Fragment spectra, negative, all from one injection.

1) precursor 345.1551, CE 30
peakList = [(59.014, 100, "C2H3O2-"), (345.155, 17, "precursor"), (87.009, 14, "C3H3O3-"), (113.061, 8, "C6H9O2-"), (75.998, 7), (281.691, 7), (281.155, 6), (204.010, 5)]
Assignment: Composition C16H25O8-; not identified further. Confidence 0.97. It comes off at 204 s.

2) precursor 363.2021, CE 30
peakList = [(59.014, 100, "C2H3O2-"), (57.035, 30, "C3H5O-"), (60.027, 24), (113.061, 23, "C6H9O2-")]
Assignment: Composition C17H31O8-; not identified further. Confidence 0.90. It comes off at 207 s.

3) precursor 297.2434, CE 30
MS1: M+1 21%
peakList = [(297.243, 100, "precursor"), (59.014, 3, "C2H3O2-"), (253.253, 3, "C17H33O- (loss of CO2)"), (279.233, 1, "C18H31O2- (loss of H2O)"), (121.029, 1), (87.009, 1, "C3H3O3-"), (215.093, 1), (97.066, 1, "C6H9O-"), (253.181, 1, "C15H25O3- (loss of C3H8)"), (57.035, 1, "C3H5O-"), (253.218, 1, "C16H29O2- (loss of C2H4O)"), (279.196, 1), (73.029, 1, "C3H5O2-"), (83.050, 1, "C5H7O-"), (225.222, 1, "C15H29O- (loss of C3H4O2)")]
Assignment: Composition C18H33O3-; not identified further. Confidence 0.99. It comes off at 207 s.

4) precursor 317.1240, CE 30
peakList = [(59.014, 100, "C2H3O2-"), (99.046, 54, "C5H7O2-"), (57.035, 42, "C3H5O-"), (87.009, 41, "C3H3O3-"), (129.056, 20, "C6H9O3-"), (259.117, 20), (156.927, 19), (143.074, 18), (141.921, 18), (203.881, 17)]
Assignment: Composition C14H21O8-; not identified further. Confidence 0.95. It comes off at 208 s.

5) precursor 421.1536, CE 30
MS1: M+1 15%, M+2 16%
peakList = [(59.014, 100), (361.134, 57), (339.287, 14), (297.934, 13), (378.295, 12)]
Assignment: Not annotated. It comes off at 208 s.

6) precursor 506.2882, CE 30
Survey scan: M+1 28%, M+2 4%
peakList = [(281.249, 100, "C18H33O2-"), (140.012, 6, "C2H7NO4P-"), (282.252, 5), (242.044, 4), (196.038, 3), (506.289, 2, "precursor")]
Assignment: Likely formula C24H46NO8P ([M-H]-, ion C24H45NO8P-). Likely class: Glycerophospholipids. Confidence 0.99. It comes off at 209 s.
Candidates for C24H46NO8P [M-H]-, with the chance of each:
- CCCCCCCCC=CCCCCCCCC(=O)OCC(COP(=O)(O)OCCN)OC=O (in silico): 0.15
- CCCCCCCCC=CCCCCCCCC(=O)OC(COC=O)COP(=O)(O)OCCN (in silico): 0.08
- something else: 0.77

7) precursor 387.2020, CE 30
peakList = [(59.014, 100, "C2H3O2-"), (387.205, 27, "precursor"), (87.009, 17, "C3H3O3-"), (122.835, 12), (97.066, 12, "C6H9O-"), (84.980, 10)]
Assignment: Composition C19H31O8-; not identified further. Confidence 0.92. It comes off at 209 s.

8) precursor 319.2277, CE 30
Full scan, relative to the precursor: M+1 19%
peakList = [(275.238, 100, "C19H31O- (loss of CO2)"), (319.228, 56, "precursor"), (59.014, 39, "C2H3O2-"), (87.009, 10, "C3H3O3-")]
Assignment: Likely formula C20H32O3 ([M-H]-, ion C20H31O3-). Confidence 0.95. It comes off at 210 s.

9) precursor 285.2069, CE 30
peakList = [(285.208, 100, "precursor"), (59.014, 60, "C2H3O2-"), (267.196, 36, "C16H27O3- (loss of H2O)"), (87.009, 14, "C3H3O3-"), (143.109, 14), (179.203, 14), (133.089, 13), (248.026, 12)]
Assignment: Composition C16H29O4-; not identified further. Confidence 1.00. It comes off at 211 s.

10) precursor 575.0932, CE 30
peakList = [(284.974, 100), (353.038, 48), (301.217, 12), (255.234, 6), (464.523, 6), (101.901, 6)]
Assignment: Unknown. It comes off at 213 s.

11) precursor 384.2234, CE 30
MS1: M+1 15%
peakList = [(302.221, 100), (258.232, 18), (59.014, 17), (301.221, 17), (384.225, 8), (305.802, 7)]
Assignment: Not annotated. It comes off at 214 s.

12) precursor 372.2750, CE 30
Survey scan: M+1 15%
peakList = [(59.014, 100, "C2H3O2-"), (282.244, 37, "C17H32NO2- (loss of C3H6O3)"), (312.256, 10), (289.826, 7)]
Assignment: Composition C20H38NO5-; not identified further. Confidence 0.96. It comes off at 214 s.

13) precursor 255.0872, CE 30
peakList = [(87.008, 100, "C3H3O3-"), (57.035, 74, "C3H5O-"), (255.085, 73, "precursor"), (193.123, 63), (113.926, 58)]
Assignment: Composition C12H15O6-; not identified further. Confidence 0.90. It comes off at 214 s.

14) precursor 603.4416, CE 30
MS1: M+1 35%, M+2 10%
peakList = [(301.217, 100, "C20H29O2-"), (257.227, 22, "C19H29-"), (302.223, 6), (203.181, 4, "C15H23-")]
Assignment: Composition C40H59O4-; not identified further. Likely class: Fatty Acyls. Confidence 0.99. It comes off at 214 s.

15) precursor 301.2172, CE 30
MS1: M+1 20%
peakList = [(301.217, 100, "precursor"), (257.228, 36, "C19H29- (loss of CO2)"), (59.014, 11, "C2H3O2-"), (203.180, 8, "C15H23- (loss of C5H6O2)"), (283.207, 2, "C20H27O- (loss of H2O)"), (229.196, 2, "C17H25- (loss of C3H4O2)"), (223.170, 2, "C14H23O2- (loss of C6H6)"), (257.193, 2), (177.092, 2, "C11H13O2-"), (83.050, 1), (177.166, 1), (135.118, 1), (121.102, 1), (151.148, 1), (123.118, 1), (95.086, 1), (258.230, 1), (137.134, 1)]
Assignment: [M-H]- of FA 20:5, C20H30O2. Confidence 0.91. It comes off at 218 s.

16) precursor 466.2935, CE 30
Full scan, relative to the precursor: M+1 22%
peakList = [(269.249, 100, "C17H33O2-"), (466.294, 19, "precursor"), (196.038, 11, "C5H11NO5P-"), (270.252, 3), (214.049, 2)]
Assignment: Fragments are those of a lysophosphatidylethanolamine. Mass fits LPE 17:0, C22H46NO7P, as [M-H]-. It comes off at 219 s.

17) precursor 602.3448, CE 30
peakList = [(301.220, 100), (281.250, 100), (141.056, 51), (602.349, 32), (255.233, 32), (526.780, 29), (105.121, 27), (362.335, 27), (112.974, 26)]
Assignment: Unknown. It comes off at 220 s.

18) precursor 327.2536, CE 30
peakList = [(327.253, 100, "precursor"), (59.014, 24, "C2H3O2-"), (309.244, 17, "C19H33O3- (loss of H2O)")]
Assignment: Composition C19H35O4-; not identified further. Confidence 0.99. It comes off at 220 s.

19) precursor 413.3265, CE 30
peakList = [(59.014, 100, "C2H3O2-"), (199.170, 6, "C12H23O2-"), (379.323, 3), (395.317, 2)]
Assignment: Composition C24H45O5-; not identified further. Confidence 0.99. It comes off at 223 s.

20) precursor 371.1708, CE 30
peakList = [(59.014, 100, "C2H3O2-"), (289.217, 7), (87.008, 6, "C3H3O3-"), (353.035, 4), (60.017, 4), (56.991, 4), (230.276, 3), (58.992, 3)]
Assignment: Composition C18H27O8-; not identified further. Confidence 0.99. It comes off at 223 s.

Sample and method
Organism or sample type: Caenorhabditis elegans
Instrument: Thermo Orbitrap ID-X Tribrid
Material: whole worms (day 1 adults)
Time: day 1 adult
Method: negative mode lipidomics, C18
Genotype: wild type
Medium: NGM plates with OP50, 51 mM NaCl
Sample: sample source: C.Elegans tissue
Project: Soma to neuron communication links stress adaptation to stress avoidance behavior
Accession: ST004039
